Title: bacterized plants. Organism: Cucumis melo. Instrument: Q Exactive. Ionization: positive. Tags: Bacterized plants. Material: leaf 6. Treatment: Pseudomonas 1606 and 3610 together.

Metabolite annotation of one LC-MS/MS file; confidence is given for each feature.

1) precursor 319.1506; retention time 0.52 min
157.0974/100.0 "C7H13N2O2+"
139.0866/17.9 "C7H11N2O+"
85.0398/14.0 "C3H5N2O+"
85.0286/5.2 "C4H5O2+"
Which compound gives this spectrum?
Best ion formula, uncertain: C13H23N2O7+. Confidence 0.64.

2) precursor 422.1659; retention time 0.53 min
115.0391/100.0 "C5H7O3+"
133.0496/77.8 "C5H9O4+"
97.0285/70.1 "C5H5O2+"
87.0442/44.9 "C4H7O2+"
85.0286/35.8 "C4H5O2+"
150.0766/16.9 "C5H12NO4+"
145.0495/9.8 "C6H9O4+"
127.0390/9.2 "C6H7O3+"
Annotation?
Likely formula C17H24O11 ([M+NH4]+, ion C17H28NO11+). Likely class: Organooxygen compounds. Confidence 1.00.
Ranked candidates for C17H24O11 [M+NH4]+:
- OCC1(O)COC(OCC2OC(Oc3ccc(O)cc3)C(O)C(O)C2O)C1O: 48%
- OCC1OC(Oc2ccc(O)cc2)C(OC2OCC(O)(CO)C2O)C(O)C1O: 9%
- OCC1(O)COC(OCC2OC(Oc3ccccc3O)C(O)C(O)C2O)C1O: 8%
- none of these: 35%

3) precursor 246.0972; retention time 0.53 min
168.0657/100.0 "C8H10NO3+ (C2H6O3 lost)"
97.0649/88.3 "C6H9O+"
140.0707/36.7 "C7H10NO2+"
150.0551/36.5 "C8H8NO2+ (C2H8O4 lost)"
178.0499/24.1 "C9H8NO3+ (CH8O3 lost)"
196.0606/23.3 "C9H10NO4+ (CH6O2 lost)"
122.0601/12.7 "C7H8NO+"
214.0715/9.5 "C9H12NO5+ (CH4O lost)"
186.0764/8.1 "C8H12NO4+ (C2H4O2 lost)"
210.0762/7.1 "C10H12NO4+ (2 H2O lost)"
182.0817/6.6 "C9H12NO3+ (CH2O2 + H2O lost)"
126.0554/6.4 "C6H8NO2+"
123.0441/6.4 "C7H7O2+"
112.0759/4.5 "C6H10NO+"
228.0877/4.0
Annotation?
Likely formula C10H15NO6 ([M+H]+, ion C10H16NO6+). Confidence 0.97.

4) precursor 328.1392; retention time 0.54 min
148.0605/100.0 "C5H10NO4+"
310.1279/20.4 "C15H20NO6+ (H2O lost)"
166.1230/17.8 "C10H16NO+"
133.0285/14.6 "C8H5O2+"
292.1175/14.2 "C15H18NO5+ (2 H2O lost)"
85.0286/13.9 "C4H5O2+"
328.1406/13.7 "C15H22NO7+ precursor"
131.0702/12.9 "C6H11O3+"
148.1123/12.8 "C10H14N+"
137.0599/12.4 "C8H9O2+"
149.0811/12.1 "C6H13O4+"
166.0865/11.2 "C9H12NO2+"
103.0756/10.3 "C5H11O2+"
85.0651/10.1 "C5H9O+"
275.0398/9.3
120.0807/9.2 "C8H10N+"
103.0392/9.2 "C4H7O3+"
134.0811/8.0 "C5H12NO3+"
88.0396/5.2 "C3H6NO2+"
132.0654/4.7 "C5H10NO3+"
130.0499/3.9
165.0554/3.7
Best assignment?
Best ion formula, uncertain: C15H22NO7+. Confidence 0.74.

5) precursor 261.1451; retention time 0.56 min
198.0762/100.0 "C9H12NO4+ (C2H9NO lost)"
123.0441/76.8 "C7H7O2+"
184.0606/51.0 "C8H10NO4+ (C3H11NO lost)"
216.0871/48.3 "C9H14NO5+ (C2H7N lost)"
140.0707/33.0 "C7H10NO2+"
95.0492/9.0 "C6H7O+"
98.9844/3.9
166.0499/3.6
120.0442/3.1
Annotation?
The ion is C11H21N2O5+. Confidence 0.99.

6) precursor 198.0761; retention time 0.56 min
123.0441/100.0 "C7H7O2+ (C2H5NO2 lost)"
198.0760/39.8 "C9H12NO4+ precursor"
184.0607/34.8 "C8H10NO4+ (CH2 lost)"
123.0918/21.9
95.0492/19.8 "C6H7O+"
140.0708/18.8 "C7H10NO2+ (C2H2O2 lost)"
180.0655/15.2 "C9H10NO3+ (H2O lost)"
138.0554/9.9 "C7H8NO2+ (C2H4O2 lost)"
130.1226/9.8
152.0706/9.2 "C8H10NO2+ (CH2O2 lost)"
170.0810/8.8 "C8H12NO3+ (CO lost)"
110.0601/8.0 "C6H8NO+ (C3H4O3 lost)"
174.9913/7.9
130.0497/7.7 "C5H8NO3+ (C4H4O lost)"
193.0018/6.4
166.0503/5.6 "C8H8NO3+ (CH4O lost)"
79.0546/3.4
94.0654/3.0
Annotation?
The ion is C9H12NO4+. Confidence 0.99.

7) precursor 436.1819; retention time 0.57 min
107.0492/100.0 "C7H7O+"
115.0391/12.5 "C5H7O3+"
133.0495/11.5 "C5H9O4+"
97.0285/7.9 "C5H5O2+"
87.0442/6.5 "C4H7O2+"
150.0762/4.9 "C5H12NO4+"
85.0286/3.9
Which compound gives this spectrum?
Likely formula C18H26O11 ([M+NH4]+, ion C18H30NO11+). Confidence 1.00.
Ranked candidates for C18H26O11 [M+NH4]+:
- OCc1ccccc1OC1OC(COC2OCC(O)(CO)C2O)C(O)C(O)C1O: 5%
- OCc1ccc(OC2OC(COC3OCC(O)(CO)C3O)C(O)C(O)C2O)cc1: 5%
- OCC1(O)COC(OCC2OC(OCc3ccc(O)cc3)C(O)C(O)C2O)C1O: 5%
- OCC1OC(OCc2ccc(O)cc2)C(O)C(O)C1(O)C1OCC(O)(CO)C1O: 4%
- none of these: 81%

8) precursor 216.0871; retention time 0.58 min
123.0441/100.0 "C7H7O2+ (C2H7NO3 lost)"
184.0606/36.1 "C8H10NO4+ (CH4O lost)"
140.0706/22.1 "C7H10NO2+ (C2H4O3 lost)"
198.0762/20.8 "C9H12NO4+ (H2O lost)"
95.0493/18.7 "C6H7O+"
110.0602/5.3 "C6H8NO+"
138.0550/4.4 "C7H8NO2+ (C2H6O3 lost)"
120.0446/4.3 "C7H6NO+ (C2H8O4 lost)"
166.0502/3.4
79.0544/3.1
What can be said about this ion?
The ion is C9H14NO5+. Confidence 1.00.

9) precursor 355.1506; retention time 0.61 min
164.0707/100.0 "C9H10NO2+"
182.0813/88.0 "C9H12NO3+"
136.0757/13.5 "C8H10NO+"
110.0601/10.5 "C6H8NO+"
126.0550/4.3 "C6H8NO2+"
319.1288/3.9
Annotation?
The ion is C16H23N2O7+. Another ion of the same compound would help confirm this. Confidence 0.90.

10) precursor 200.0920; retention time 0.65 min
168.0657/100.0 "C8H10NO3+ (CH4O lost)"
122.0601/22.1 "C7H8NO+ (C2H6O3 lost)"
140.0706/18.3 "C7H10NO2+ (C2H4O2 lost)"
112.0757/17.8 "C6H10NO+ (C3H4O3 lost)"
182.0812/14.4 "C9H12NO3+ (H2O lost)"
94.0652/10.8 "C6H8N+"
96.0444/8.8 "C5H6NO+"
150.0551/8.6 "C8H8NO2+ (CH6O2 lost)"
124.0758/4.7 "C7H10NO+ (C2H4O3 lost)"
95.0492/4.4 "C6H7O+"
154.0862/3.4
What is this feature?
The ion is C9H14NO4+. Confidence 1.00.

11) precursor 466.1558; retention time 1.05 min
115.0391/100.0 "C5H7O3+"
155.0340/97.4 "C7H7O4+"
133.0497/84.7 "C5H9O4+"
97.0285/79.4 "C5H5O2+"
87.0443/56.0 "C4H7O2+"
137.0233/34.8 "C7H5O3+"
85.0287/27.3 "C4H5O2+"
150.0762/9.9 "C5H12NO4+"
311.0209/5.4
427.0467/5.2
456.8333/5.2
183.8069/5.1
145.0491/5.0 "C6H9O4+"
165.9796/4.7
206.9349/4.3
127.0389/4.2 "C6H7O3+"
79.9299/4.0
Identity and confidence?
The ion is C18H28NO13+. Confidence 1.00.

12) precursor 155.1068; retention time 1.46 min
109.1013/100.0 "C8H13+ (CH2O2 lost)"
137.0962/63.3 "C9H13O+ (H2O lost)"
95.0857/26.6 "C7H11+ (C2H4O2 lost)"
113.9638/25.4
155.1068/23.6 "C9H15O2+ precursor"
113.0597/20.1 "C6H9O2+ (C3H6 lost)"
99.0441/16.7 "C5H7O2+ (C4H8 lost)"
131.9746/12.5
97.0650/7.2 "C6H9O+ (C3H6O lost)"
81.0703/6.0 "C6H9+ (C3H6O2 lost)"
122.0726/5.2
90.9478/5.1
109.0648/4.4 "C7H9O+ (C2H6O lost)"
95.0494/4.3 "C6H7O+ (C3H8O lost)"
85.0650/4.2 "C5H9O+ (C4H6O lost)"
87.0443/3.8
150.0076/3.6
93.0700/3.3
What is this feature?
Likely formula C9H14O2 ([M+H]+, ion C9H15O2+). Confidence 0.93.
Ranked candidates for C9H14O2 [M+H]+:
- 2-nonen-4-olide, CCCCCC1C=CC(=O)O1: 43%
- 2-butan-2-yl-2,3-dihydropyran-6-one, CCC(C)C1CC=CC(=O)O1: 5%
- 2-butyl-3-methyl-2H-furan-5-one, CCCCC1OC(=O)C=C1C: 3%
- none of these: 49%
